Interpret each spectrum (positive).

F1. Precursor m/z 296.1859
vs, over 60%: [161.096 [C11H13O+]]
s, 25 to 60%: [133.101 [C10H13+], 135.080 [C9H11O+], 159.117 [C12H15+], 219.138 [C14H19O2+ (C2H7NO2 lost)]]
m, 5 to 25%: [95.049 [C6H7O+], 95.085 [C7H11+], 105.070 [C8H9+], 107.085 [C8H11+], 109.065 [C7H9O+], 131.085 [C10H11+], 136.088, 137.096 [C9H13O+], 143.085 [C11H11+], 173.132 [C13H17+], 175.112 [C12H15O+], 177.127 [C12H17O+], 201.127 [C14H17O+ (C2H9NO3 lost)]]
w, up to 5%: [79.054, 91.054, 93.070, 107.049, 119.085 [C9H11+], 121.065, 121.101, 123.080, 145.101, 149.096, 149.132, 157.101, 159.081, 163.075 [C10H11O2+], 179.106, 191.143, 237.148, 279.159]
Assignment: Composition C16H26NO4+; not identified further. Retention time: 9.2 min.

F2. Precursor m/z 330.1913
vs, over 60%: [165.055 [C9H9O3+]]
m, 5 to 25%: [121.101 [C9H13+], 123.117 [C9H15+], 137.060 [C8H9O2+], 197.081 [C10H13O4+], 221.117 [C13H17O3+], 281.139 [C15H21O5+ (CH7NO lost)]]
w, up to 5%: [81.070, 93.070, 95.049, 95.086, 107.086, 109.065, 109.101, 119.085, 125.096, 133.101, 137.096, 147.117, 149.096, 161.096, 165.091, 165.126, 175.112, 179.106, 189.091, 193.122, 203.106, 239.127, 245.154, 249.111, 253.143, 255.961, 263.164, 281.174, 287.163]
Assignment: Ion C16H28NO6+, likely [M+NH4]+ of C16H24O6; structure open. Retention time: 9.2 min.
Chance of each structure for C16H24O6 [M+NH4]+: 11% Murranofuran A, CCC(C)(C(=O)OC)C(=O)C1=COC(OC)C1C(C)C(C)=O; 89% other

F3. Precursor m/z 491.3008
vs, over 60%: [223.133 [C13H19O3+], 251.128 [C14H19O4+]]
s, 25 to 60%: [137.096 [C9H13O+], 491.302 [precursor]]
m, 5 to 25%: [109.101 [C8H13+], 153.091 [C9H13O2+], 165.091 [C10H13O2+], 166.099, 167.107 [C10H15O2+], 193.086 [C11H13O3+], 193.122 [C12H17O2+], 263.164 [C16H23O3+], 363.181 [C20H27O6+], 473.290 [C28H41O6+ (H2O lost)]]
w, up to 5%: [81.070, 93.070, 95.049, 95.086 [C7H11+], 97.065, 100.112, 107.086, 113.060, 121.101, 125.096 [C8H13O+], 127.112, 151.075, 155.107 [C9H15O2+], 167.143 [C11H19O+], 223.169, 251.164, 307.155 [C17H23O5+], 319.191, 325.165 [C17H25O6+], 433.259, 455.280, 474.211]
Assignment: Composition C28H43O7+; not identified further. Likely class: Pyrans. Retention time: 9.5 min.

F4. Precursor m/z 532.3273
vs, over 60%: [514.316 [C30H44NO6+ (H2O lost)], 532.327 [precursor]]
s, 25 to 60%: [97.065 [C6H9O+], 154.086 [C8H12NO2+]]
m, 5 to 25%: [136.076 [C8H10NO+], 168.102 [C9H14NO2+], 268.154 [C14H22NO4+], 327.195 [C21H27O3+], 496.305 [C30H42NO5+ (2 H2O lost)]]
w, up to 5%: [81.070, 82.065 [C5H8N+], 108.081 [C7H10N+], 111.080, 125.060, 134.060, 142.086 [C7H12NO2+], 145.101, 147.080, 149.096 [C10H13O+], 150.091, 152.071, 163.112, 167.107 [C10H15O2+], 173.096, 185.096, 191.107, 209.117 [C12H17O3+], 211.112 [C15H15O+], 250.144, 290.175, 291.174, 309.185 [C21H25O2+], 345.206, 370.238, 388.248 [C23H34NO4+], 478.294]
Assignment: Ion C30H46NO7+, likely [M+H]+ of C30H45NO7; structure open. Retention time: 9.4 min.

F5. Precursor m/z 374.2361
vs, over 60%: [214.144 [C11H20NO3+]]
s, 25 to 60%: [144.066 [C6H10NO3+], 246.116 [C11H20NO3S+]]
m, 5 to 25%: [81.070 [C6H9+], 93.070 [C7H9+], 95.085 [C7H11+], 98.060 [C5H8NO+], 102.055 [C4H8NO2+], 105.070 [C8H9+], 107.086 [C8H11+], 109.101 [C8H13+], 119.086 [C9H11+], 127.112 [C8H15O+], 133.101 [C10H13+], 135.117 [C10H15+], 148.043 [C5H10NO2S+], 245.120 [C12H21O3S+], 276.163 [C13H26NO3S+ (C6H10O lost)]]
w, up to 5%: [83.049, 83.086, 95.049, 104.071, 109.065 [C7H9O+], 116.071 [C5H10NO2+], 121.101 [C9H13+], 123.080, 135.081, 145.101, 147.117, 149.096, 151.075, 155.107, 159.117, 163.075 [C10H11O2+], 172.134, 357.202]
Assignment: Ion C19H36NO4S+, likely [M+H]+ of C19H35NO4S; structure open. Retention time: 9.6 min.

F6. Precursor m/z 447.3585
vs, over 60%: [114.091 [C6H12NO+], 131.118 [C6H15N2O+], 403.368 [C26H47N2O+ (CO2 lost)]]
s, 25 to 60%: [199.180 [C11H23N2O+], 447.358 [precursor]]
m, 5 to 25%: [81.070 [C6H9+], 93.070 [C7H9+], 95.086 [C7H11+], 107.086 [C8H11+], 109.101 [C8H13+], 121.101 [C9H13+], 123.117 [C9H15+], 135.117 [C10H15+], 149.133 [C11H17+], 175.108 [C7H15N2O3+], 243.170 [C12H23N2O3+]]
w, up to 5%: [79.054, 83.086, 84.081, 91.054, 95.049, 97.101, 105.070, 109.065, 111.117, 112.076, 119.085, 137.132, 143.118 [C7H15N2O+], 158.081, 163.148, 197.165, 205.195, 335.306]
Assignment: Ion C27H47N2O3+, likely [M+H]+ of C27H46N2O3; structure open. Likely class: Prenol lipids. Retention time: 9.5 min.

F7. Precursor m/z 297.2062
vs, over 60%: [129.091 [C7H13O2+]]
s, 25 to 60%: [81.070 [C6H9+], 83.086 [C6H11+], 95.086 [C7H11+], 97.101 [C7H13+], 99.080 [C6H11O+], 107.086 [C8H11+], 121.101 [C9H13+], 125.096 [C8H13O+], 135.117 [C10H15+], 153.091 [C9H13O2+], 157.086 [C8H13O3+], 181.086 [C10H13O3+], 297.207 [precursor]]
m, 5 to 25%: [93.070 [C7H9+], 97.065 [C6H9O+], 105.033 [C7H5O+], 105.070 [C8H9+], 109.065 [C7H9O+], 109.101 [C8H13+], 111.080 [C7H11O+], 119.086 [C9H11+], 123.117 [C9H15+], 131.086 [C10H11+], 133.101 [C10H13+], 135.080 [C9H11O+], 145.101 [C11H13+], 149.096 [C10H13O+], 155.106 [C9H15O2+], 167.070 [C9H11O3+], 167.107 [C10H15O2+], 247.169 [C16H23O2+ (CH6O2 lost)], 265.143, 269.000, 279.196 [C17H27O3+ (H2O lost)], 279.232]
Assignment: Tentative composition C17H29O4+. Retention time: 9.7 min.

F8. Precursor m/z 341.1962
vs, over 60%: [235.096, 263.164 [C16H23O3+ (C2H6O3 lost)], 267.123 [C14H19O5+ (C4H10O lost)], 323.185 [C18H27O5+ (H2O lost)]]
s, 25 to 60%: [207.102 [C12H15O3+]]
m, 5 to 25%: [111.080 [C7H11O+], 115.039 [C5H7O3+], 165.091 [C10H13O2+], 189.091, 193.086 [C11H13O3+], 221.153 [C14H21O2+], 239.127 [C13H19O4+], 245.154 [C16H21O2+ (C2H8O4 lost)], 249.112, 273.149 [C17H21O3+ (CH8O3 lost)], 291.159 [C17H23O4+ (CH6O2 lost)], 295.191 [C17H27O4+ (CH2O2 lost)], 309.170 [C17H25O5+ (CH4O lost)]]
w, up to 5%: [81.070, 87.044, 95.086, 107.085, 109.101, 119.085, 121.101, 125.060, 133.101, 149.096, 153.091, 157.101, 161.096, 175.075 [C11H11O2+], 179.107 [C11H15O2+], 217.086, 225.111, 249.148]
Assignment: Composition C18H29O6+; not identified further. Retention time: 9.4 min.

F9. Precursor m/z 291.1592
vs, over 60%: [109.028 [C6H5O2+], 209.096 [C15H13O+ (C2H10O3 lost)], 231.138 [C15H19O2+ (C2H4O2 lost)], 259.133 [C16H19O3+ (CH4O lost)]]
s, 25 to 60%: [147.080 [C10H11O+], 151.075 [C9H11O2+], 175.075 [C11H11O2+], 181.101 [C14H13+], 199.112 [C14H15O+ (C3H8O3 lost)], 227.107 [C15H15O2+ (C2H8O2 lost)], 241.122 [C16H17O2+ (CH6O2 lost)], 273.185, 291.159 [precursor]]
m, 5 to 25%: [81.070 [C6H9+], 93.070 [C7H9+], 95.086 [C7H11+], 105.070 [C8H9+], 107.086 [C8H11+], 109.065 [C7H9O+], 109.101 [C8H13+], 119.085 [C9H11+], 123.080 [C8H11O+], 133.101 [C10H13+], 135.080 [C9H11O+], 145.065 [C10H9O+], 145.101 [C11H13+], 149.096 [C10H13O+], 157.101 [C12H13+], 163.075 [C10H11O2+], 171.117 [C13H15+], 183.080, 185.096 [C13H13O+], 189.091 [C12H13O2+], 189.127 [C13H17O+], 213.127 [C15H17O+ (C2H6O3 lost)], 233.154 [C15H21O2+ (C2H2O2 lost)]]
Assignment: Composition C17H23O4+; not identified further. Retention time: 9.4 min.

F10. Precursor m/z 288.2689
vs, over 60%: [95.086 [C7H11+], 109.101 [C8H13+], 133.101 [C10H13+], 288.268 [precursor]]
s, 25 to 60%: [81.070 [C6H9+], 105.070 [C8H9+], 107.085 [C8H11+], 119.085 [C9H11+], 121.101 [C9H13+], 147.117 [C11H15+]]
m, 5 to 25%: [79.054 [C6H7+], 86.096 [C5H12N+], 91.054 [C7H7+], 93.070 [C7H9+], 123.117 [C9H15+], 135.117 [C10H15+], 161.132 [C12H17+], 175.148 [C13H19+], 203.179 [C15H23+ (C5H11N lost)], 230.126, 239.164]
w, up to 5%: [83.086 [C6H11+], 85.065, 95.049, 97.101, 98.096 [C6H12N+], 109.065, 113.060, 123.080, 149.096, 188.116, 197.063, 221.153, 228.147, 246.158, 270.156]
Assignment: Composition C20H34N+; not identified further. Retention time: 9.5 min.

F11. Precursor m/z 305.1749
vs, over 60%: [105.070 [C8H9+], 133.101 [C10H13+], 159.117 [C12H15+], 161.096 [C11H13O+], 305.174 [precursor]]
s, 25 to 60%: [81.070 [C6H9+], 93.070 [C7H9+], 95.086 [C7H11+], 107.086 [C8H11+], 109.065 [C7H9O+], 109.101, 119.086 [C9H11+], 121.101 [C9H13+], 131.085 [C10H11+], 135.080 [C9H11O+], 143.086 [C11H11+], 145.101 [C11H13+], 149.096 [C10H13O+], 157.101 [C12H13+], 187.112 [C13H15O+], 245.154 [C16H21O2+ (C2H4O2 lost)], 287.164]
m, 5 to 25%: [91.054 [C7H7+], 95.049 [C6H7O+], 123.080 [C8H11O+], 147.117 [C11H15+], 149.060 [C9H9O2+], 151.075 [C9H11O2+], 171.117, 175.112 [C12H15O+], 185.133, 189.091 [C12H13O2+], 203.107 [C13H15O2+], 227.143, 273.149, 287.200]
Assignment: Level 3: related to the [M+H]+ ion of Eremofortin B, CC(C)=C1CC2(C)C(=CC1=O)C1OC1C(O)C2C, with +C3H4O (+56.0262 Da). Formula C18H24O4, [M+H]+. Treat the relationship as a lead only. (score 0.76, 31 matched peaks). Retention time: 9.7 min.

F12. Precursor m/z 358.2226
vs, over 60%: [165.091 [C10H13O2+], 207.102, 225.112 [C12H17O4+], 309.170 [C17H25O5+ (CH7NO lost)]]
s, 25 to 60%: [85.030, 179.107 [C11H15O2+], 291.159 [C17H23O4+ (CH9NO2 lost)], 323.187]
m, 5 to 25%: [81.072, 86.033, 87.034, 95.087, 97.066, 107.087, 109.103, 119.087, 121.101 [C9H13+], 133.101 [C10H13+], 135.080 [C9H11O+], 135.117 [C10H15+], 137.096 [C9H13O+], 151.039 [C8H7O3+], 161.096 [C11H13O+], 183.065 [C9H11O4+], 189.091 [C12H13O2+], 209.154 [C13H21O2+], 221.117, 231.138 [C15H19O2+], 239.128 [C13H19O4+], 242.175 [C13H24NO3+], 249.148 [C15H21O3+], 259.132 [C16H19O3+ (C2H13NO3 lost)], 267.121, 277.142, 299.208, 341.192]
Assignment: Ion C18H32NO6+, likely [M+NH4]+ of C18H28O6; structure open. Retention time: 9.4 min.

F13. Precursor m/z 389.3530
vs, over 60%: [117.102 [C5H13N2O+], 389.353 [precursor]]
s, 25 to 60%: [100.076 [C5H10NO+], 185.165 [C10H21N2O+]]
m, 5 to 25%: [81.070 [C6H9+], 93.070 [C7H9+], 95.086 [C7H11+], 107.086 [C8H11+], 109.101 [C8H13+], 121.101 [C9H13+], 123.117 [C9H15+], 135.117 [C10H15+], 149.133 [C11H17+]]
w, up to 5%: [79.054, 83.049, 83.086, 95.049, 97.101, 105.070, 109.065, 111.117, 119.085, 129.102, 133.101, 135.080, 137.132, 145.101, 149.096, 151.075, 159.117, 163.148, 183.149, 205.195, 333.136, 357.169, 371.223]
Assignment: Composition C25H45N2O+; not identified further. Likely class: Prenol lipids. Retention time: 9.6 min.

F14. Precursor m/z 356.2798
vs, over 60%: [85.028 [C4H5O2+]]
s, 25 to 60%: [356.280 [precursor]]
m, 5 to 25%: [195.174 [C13H23O+], 213.185 [C13H25O2+], 297.206 [C17H29O4+ (C3H9N lost)]]
w, up to 5%: [81.070, 83.086, 95.085, 97.101, 111.117, 121.101, 135.117, 144.102, 153.055, 157.049, 177.164, 221.117, 307.154]
Assignment: CAR 13:1, C20H37NO4, [M+H]+; acylcarnitine by its class-specific fragments. Retention time: 9.4 min.

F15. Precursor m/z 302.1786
vs, over 60%: [169.104 [C10H17S+], 215.110 [C11H19O2S+ (C4H9NO lost)]]
s, 25 to 60%: [232.137 [C11H22NO2S+ (C4H6O lost)]]
m, 5 to 25%: [113.042 [C6H9S+], 127.058 [C7H11S+], 135.117 [C10H15+], 157.105 [C9H17S+], 186.131 [C10H20NS+], 256.173 [C14H26NOS+ (CH2O2 lost)]]
w, up to 5%: [79.054, 81.070, 88.076 [C4H10NO+], 93.070 [C7H9+], 95.086, 99.026, 107.086, 109.101, 115.058, 121.101, 123.117, 133.101, 137.132, 139.075, 159.047, 161.096, 163.112, 171.119, 181.122, 187.115, 197.099, 284.170, 302.179 [precursor]]
Assignment: Ion C15H28NO3S+, likely [M+H]+ of C15H27NO3S; structure open. Likely class: Carboxylic acids and derivatives. Retention time: 9.7 min.

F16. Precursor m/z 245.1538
vs, over 60%: [105.070 [C8H9+], 133.101 [C10H13+], 161.096 [C11H13O+ (C5H8O lost)]]
s, 25 to 60%: [143.085 [C11H11+], 187.112 [C13H15O+ (C3H6O lost)], 245.153 [precursor]]
m, 5 to 25%: [79.054 [C6H7+], 81.070 [C6H9+], 91.054 [C7H7+], 93.070 [C7H9+], 95.049 [C6H7O+], 95.086 [C7H11+], 107.085 [C8H11+], 117.070 [C9H9+], 119.086 [C9H11+], 121.065 [C8H9O+], 131.086 [C10H11+], 135.080 [C9H11O+], 145.065 [C10H9O+], 145.101 [C11H13+], 147.080 [C10H11O+ (C6H10O lost)], 157.101 [C12H13+ (C4H8O2 lost)], 159.080 [C11H11O+ (C5H10O lost)], 159.117 [C12H15+ (C4H6O2 lost)], 169.101 [C13H13+ (C3H8O2 lost)], 171.081 [C12H11O+ (C4H10O lost)], 171.117 [C13H15+ (C3H6O2 lost)], 172.088 [C12H12O+•], 175.112 [C12H15O+ (C4H6O lost)], 185.096 [C13H13O+ (C3H8O lost)], 185.132 [C14H17+ (C2H4O2 lost)], 189.091 [C12H13O2+ (C4H8 lost)], 199.148 [C15H19+ (CH2O2 lost)], 203.106 [C13H15O2+ (C3H6 lost)], 203.143 [C14H19O+ (C2H2O lost)], 227.143 [C16H19O+ (H2O lost)]]
Assignment: Composition C16H21O2+; not identified further. Possibly an in-source product of F11. Retention time: 9.7 min.

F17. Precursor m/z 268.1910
vs, over 60%: [149.132 [C11H17+], 166.159 [C11H20N+]]
s, 25 to 60%: [81.070 [C6H9+], 177.127 [C12H17O+ (C3H9NO2 lost)], 208.169 [C13H22NO+ (C2H4O2 lost)], 226.180 [C13H24NO2+ (C2H2O lost)]]
m, 5 to 25%: [79.054 [C6H7+], 83.086 [C6H11+], 93.070 [C7H9+], 95.085 [C7H11+], 107.085 [C8H11+], 109.101 [C8H13+], 110.105, 121.101 [C9H13+], 123.117 [C9H15+], 128.071 [C6H10NO2+], 159.117 [C12H15+], 194.154 [C12H20NO+ (C3H6O2 lost)], 219.138 [C14H19O2+ (CH7NO lost)], 236.166, 236.237, 251.164 [C15H23O3+ (NH3 lost)]]
w, up to 5%: [88.039 [C3H6NO2+], 96.080, 96.089, 97.065, 100.112 [C6H14N+], 133.101 [C10H13+], 135.080 [C9H11O+], 135.117 [C10H15+], 142.086, 155.107, 173.132, 191.142, 250.187, 250.253]
Assignment: Composition C15H26NO3+; not identified further. Likely class: Carboxylic acids and derivatives. Retention time: 9.6 min.

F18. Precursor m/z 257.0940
vs, over 60%: [107.086 [C8H11+]]
s, 25 to 60%: [125.096 [C8H13O+]]
m, 5 to 25%: [79.054 [C6H7+], 81.070 [C6H9+], 83.049 [C5H7O+], 83.086 [C6H11+], 93.070 [C7H9+], 95.086 [C7H11+], 105.070 [C8H9+], 109.065 [C7H9O+], 109.101 [C8H13+], 119.086 [C9H11+], 121.101 [C9H13+], 130.989 [C6H4KO+], 133.101 [C10H13+], 135.080 [C9H11O+], 137.096 [C9H13O+], 150.100, 151.112 [C10H15O+], 161.096 [C11H13O+ (C3H5KO lost)], 179.107 [C11H15O2+ (C3H3K lost)], 199.148, 208.141, 215.084 [C12H16KO+ (C2H2O lost)]]
w, up to 5%: [85.065, 91.054 [C7H7+], 111.080, 143.086, 149.096, 157.101 [C12H13+ (C2H5KO2 lost)], 175.112, 197.096, 197.132, 199.052, 203.107, 221.117]
Assignment: Composition C14H18KO2+; not identified further. This ion alone may not settle the call. Retention time: 9.5 min.

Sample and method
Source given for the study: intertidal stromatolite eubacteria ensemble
Mass spectrometer: Q Exactive
Site: S9
Material: pool water (dissolved organic matter)
Setting: marine water
Method: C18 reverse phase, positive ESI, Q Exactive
Extract: methanol (100%)
Dataset: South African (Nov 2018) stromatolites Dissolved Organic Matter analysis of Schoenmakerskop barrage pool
